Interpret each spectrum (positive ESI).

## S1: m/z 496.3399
86.097 7 C5H12N+
104.107 86 C5H14NO+
184.073 100 C5H15NO4P+
478.329 10 C24H49NO6P+
496.340 30 precursor
What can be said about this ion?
[M+H]+ of LPC 16:0, C24H50NO7P (rule-based lipid annotation). Elutes at 7.4 min.

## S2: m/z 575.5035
55.055 6 C4H7+
57.071 25 C4H9+
67.055 24 C5H7+
69.071 18 C5H9+
71.086 25 C5H11+
79.055 5 C6H7+
81.070 39 C6H9+
83.086 19 C6H11+
85.102 17 C6H13+
91.055 3 C7H7+
93.070 8 C7H9+
95.086 50 C7H11+
97.102 16 C7H13+
105.070 2 C8H9+
107.086 6 C8H11+
109.102 28 C8H13+
111.117 3 C8H15+
119.086 8 C9H11+
121.101 9 C9H13+
123.117 18 C9H15+
125.133 2 C9H17+
133.101 4 C10H13+
135.117 6 C10H15+
137.133 7 C10H17+
147.117 5 C11H15+
149.132 4 C11H17+
151.149 4 C11H19+
161.133 4 C12H17+
163.148 3 C12H19+
165.164 3 C12H21+
175.148 3 C13H19+
239.237 11 C16H31O+
245.227 4 C18H29+
263.238 9 C18H31O+
319.263 2 C21H35O2+
575.503 100 precursor
Annotation?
Likely formula C37H68O5 ([M+H-H2O]+, ion C37H67O4+). Elutes at 7.4 min.

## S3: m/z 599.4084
81.070 12 C6H9+
93.070 9 C7H9+
95.086 12 C7H11+
105.070 8 C8H9+
107.086 16 C8H11+
109.101 11 C8H13+
119.086 13 C9H11+
121.101 18 C9H13+
123.081 7 C8H11O+
133.101 13 C10H13+
135.117 10 C10H15+
137.096 7 C9H13O+
145.101 14 C11H13+
147.117 8 C11H15+
151.075 9 C9H11O2+
155.107 7 C9H15O2+
157.101 15 C12H13+
159.117 12 C12H15+
163.112 9 C11H15O+
165.091 32 C10H13O2+
171.117 13 C13H15+
173.132 9 C13H17+
175.112 7 C12H15O+
181.122 8 C11H17O2+
183.117 10 C14H15+
185.132 8 C14H17+
189.127 7 C13H17O+
197.133 10 C15H17+
203.143 14 C14H19O+
207.138 9 C13H19O2+
209.133 9 C16H17+
221.154 63 C14H21O2+
247.170 7 C16H23O2+
287.201 8 C19H27O2+
507.347 100 C33H47O4+
599.410 83 precursor
What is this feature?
The ion is C40H55O4+. Elutes at 7.4 min.

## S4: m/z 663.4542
439.203 22 C26H32O4P+
495.266 100 C30H40O4P+
551.329 72 C34H48O4P+
607.392 34 C38H56O4P+
663.462 10 precursor
What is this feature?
C42H63O4P, seen as [M+H]+. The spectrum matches Tris(2,4-di-tert-butylphenyl)phosphate, CC(C)(C)c1ccc(OP(=O)(Oc2ccc(C(C)(C)C)cc2C(C)(C)C)Oc2ccc(C(C)(C)C)cc2C(C)(C)C)c(C(C)(C)C)c1 (MSI level 2). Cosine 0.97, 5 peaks. Elutes at 7.4 min.

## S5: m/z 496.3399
86.097 6 C5H12N+
104.107 77 C5H14NO+
184.073 100 C5H15NO4P+
478.329 10 C24H49NO6P+
496.340 29 precursor
Annotation?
Fragments are those of a lysophosphatidylcholine. Mass fits LPC 16:0, C24H50NO7P, as [M+H]+. Elutes at 7.4 min.

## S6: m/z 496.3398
86.097 6 C5H12N+
104.107 85 C5H14NO+
184.073 100 C5H15NO4P+
478.329 10 C24H49NO6P+
496.340 31 precursor
Annotation?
LPC 16:0, C24H50NO7P, [M+H]+; lysophosphatidylcholine by its class-specific fragments. Elutes at 7.4 min.

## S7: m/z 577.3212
67.055 5 C5H7+
83.086 5 C6H11+
97.029 23 C5H5O2+
109.029 5 C6H5O2+
109.102 100 C8H13+
127.039 30 C6H7O3+
127.112 18 C8H15O+
145.050 7 C6H9O4+
223.133 16 C13H19O3+
271.154 11 C14H23O5+
289.164 15 C14H25O6+
Annotation?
The ion is C28H49O12+. Elutes at 7.4 min.

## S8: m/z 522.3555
86.097 6 C5H12N+
104.107 66 C5H14NO+
184.073 100 C5H15NO4P+
504.345 8 C26H51NO6P+
522.356 22 precursor
What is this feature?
[M+H]+ of LPC 18:1, C26H52NO7P (rule-based lipid annotation). The chain is known only by its carbons and double bonds. Elutes at 7.4 min.

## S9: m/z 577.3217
57.071 5 C4H9+
67.055 8 C5H7+
95.086 5 C7H11+
97.029 26 C5H5O2+
99.045 4 C5H7O2+
109.029 5 C6H5O2+
109.102 100 C8H13+
127.039 35 C6H7O3+
127.112 28 C8H15O+
145.050 8 C6H9O4+
223.133 20 C13H19O3+
271.154 11 C14H23O5+
289.165 17 C14H25O6+
Annotation?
The ion is C28H49O12+. Elutes at 7.5 min.

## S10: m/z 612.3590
67.055 4 C5H7+
97.029 24 C5H5O2+
99.044 5 C5H7O2+
109.102 100 C8H13+
127.039 16 C6H7O3+
127.112 41 C8H15O+
145.050 7 C6H9O4+
223.133 63 C13H19O3+
271.154 11 C14H23O5+
289.165 66 C14H25O6+
What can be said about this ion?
Likely formula C28H50O13 ([M+NH4]+, ion C28H54NO13+). Elutes at 7.5 min.
Structure candidates for C28H50O13 [M+NH4]+, most likely first: 0.07 CCCCCCCC(=O)OCC1OC(OC2(COC(=O)CCCCCCC)OC(CO)C(O)C2O)C(O)C(O)C1O | 0.07 CCCCCCCC(=O)OCC1OC(OC2(CO)OC(COC(=O)CCCCCCC)C(O)C2O)C(O)C(O)C1O | 0.05 CC(C)CCCCC(=O)OCC1OC(OC2(COC(=O)CCCCC(C)C)OC(CO)C(O)C2O)C(O)C(O)C1O (in silico) | 0.05 CCCCCCCC(=O)OCC1OC(OC2(CO)OC(CO)C(O)C2OC(=O)CCCCCCC)C(O)C(O)C1O | 0.04 CC(C)CCCCC(=O)OCC1OC(OC2(CO)OC(COC(=O)CCCCC(C)C)C(O)C2O)C(O)C(O)C1O (in silico) | 0.72 none of these

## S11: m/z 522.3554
86.097 6 C5H12N+
104.107 68 C5H14NO+
184.073 100 C5H15NO4P+
504.345 9 C26H51NO6P+
522.356 26 precursor
What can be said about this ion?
Level 3: LPC 18:1 | C26H52NO7P | [M+H]+. Elutes at 7.5 min.

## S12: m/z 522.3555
86.097 6 C5H12N+
104.107 71 C5H14NO+
184.073 100 C5H15NO4P+
504.345 8 C26H51NO6P+
522.356 25 precursor
Identity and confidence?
[M+H]+ of LPC 18:1, C26H52NO7P (rule-based lipid annotation). Elutes at 7.5 min.

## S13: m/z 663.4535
383.140 4
439.204 23 C26H32O4P+
495.266 100 C30H40O4P+
551.329 66 C34H48O4P+
607.391 35 C38H56O4P+
663.459 9 precursor
What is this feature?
Level 2: Tris(2,4-di-tert-butylphenyl)phosphate | C42H63O4P | [M+H]+ | CC(C)(C)c1ccc(OP(=O)(Oc2ccc(C(C)(C)C)cc2C(C)(C)C)Oc2ccc(C(C)(C)C)cc2C(C)(C)C)c(C(C)(C)C)c1. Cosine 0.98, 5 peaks. Elutes at 7.5 min.

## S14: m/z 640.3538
67.055 5 C5H7+
95.086 100 C7H11+
97.029 34 C5H5O2+
109.029 24 C6H5O2+
109.102 39 C8H13+
113.096 28 C7H13O+
127.039 22 C6H7O3+
127.112 9 C8H15O+
169.049 6 C8H9O4+
187.059 8 C8H11O5+
209.117 82 C12H17O3+
223.133 16 C13H19O3+
257.140 6 C13H21O5+
262.252 21 C18H32N+
271.154 7 C14H23O5+
275.149 62 C13H23O6+
280.261 5
289.165 9 C14H25O6+
309.246 4
331.177 5 C16H27O7+
335.254 5
539.115 4
622.557 5
What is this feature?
The ion is C29H54NO14+. Elutes at 7.5 min.

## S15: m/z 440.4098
62.061 5 C2H8NO+
85.065 2 C5H9O+
102.092 2 C5H12NO+
123.117 2 C9H15+
283.263 15 C18H35O2+
300.290 11 C18H38NO2+
340.321 51 C21H42NO2+
440.410 100 precursor
What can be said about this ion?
Likely formula C27H53NO3 ([M+H]+, ion C27H54NO3+). Elutes at 7.5 min.
Structure candidates for C27H53NO3 [M+H]+, most likely first: 0.20 CCCCCCCCCCCCCCCC(=O)OCCN1C(C)(C)CC(O)CC1(C)C (in silico) | 0.80 none of these

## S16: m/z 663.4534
439.203 24 C26H32O4P+
495.266 100 C30H40O4P+
551.329 66 C34H48O4P+
607.391 38 C38H56O4P+
663.455 9 precursor
Identity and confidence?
Level 2: Tris(2,4-di-tert-butylphenyl)phosphate | C42H63O4P | [M+H]+ | CC(C)(C)c1ccc(OP(=O)(Oc2ccc(C(C)(C)C)cc2C(C)(C)C)Oc2ccc(C(C)(C)C)cc2C(C)(C)C)c(C(C)(C)C)c1. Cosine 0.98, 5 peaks. Elutes at 7.5 min.

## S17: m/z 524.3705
86.097 7 C5H12N+
104.107 83 C5H14NO+
184.073 100 C5H15NO4P+
506.360 10 C26H53NO6P+
524.371 31 precursor
Annotation?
[M+H]+ of LPC 18:0, C26H54NO7P (rule-based lipid annotation). Elutes at 7.6 min.

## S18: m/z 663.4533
383.141 4 C22H24O4P+
439.203 22 C26H32O4P+
495.266 100 C30H40O4P+
551.329 68 C34H48O4P+
607.391 37 C38H56O4P+
663.455 10 precursor
Annotation?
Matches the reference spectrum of Tris(2,4-di-tert-butylphenyl)phosphate. Formula C42H63O4P, ion [M+H]+, structure CC(C)(C)c1ccc(OP(=O)(Oc2ccc(C(C)(C)C)cc2C(C)(C)C)Oc2ccc(C(C)(C)C)cc2C(C)(C)C)c(C(C)(C)C)c1. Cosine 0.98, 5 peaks. Elutes at 7.6 min.

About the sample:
Source given for the study: Viridiplantae
MS platform: Orbitrap Fusion
Setting: botanical garden, adult live plants
Title: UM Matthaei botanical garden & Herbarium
Tags: Plant peptides
Repository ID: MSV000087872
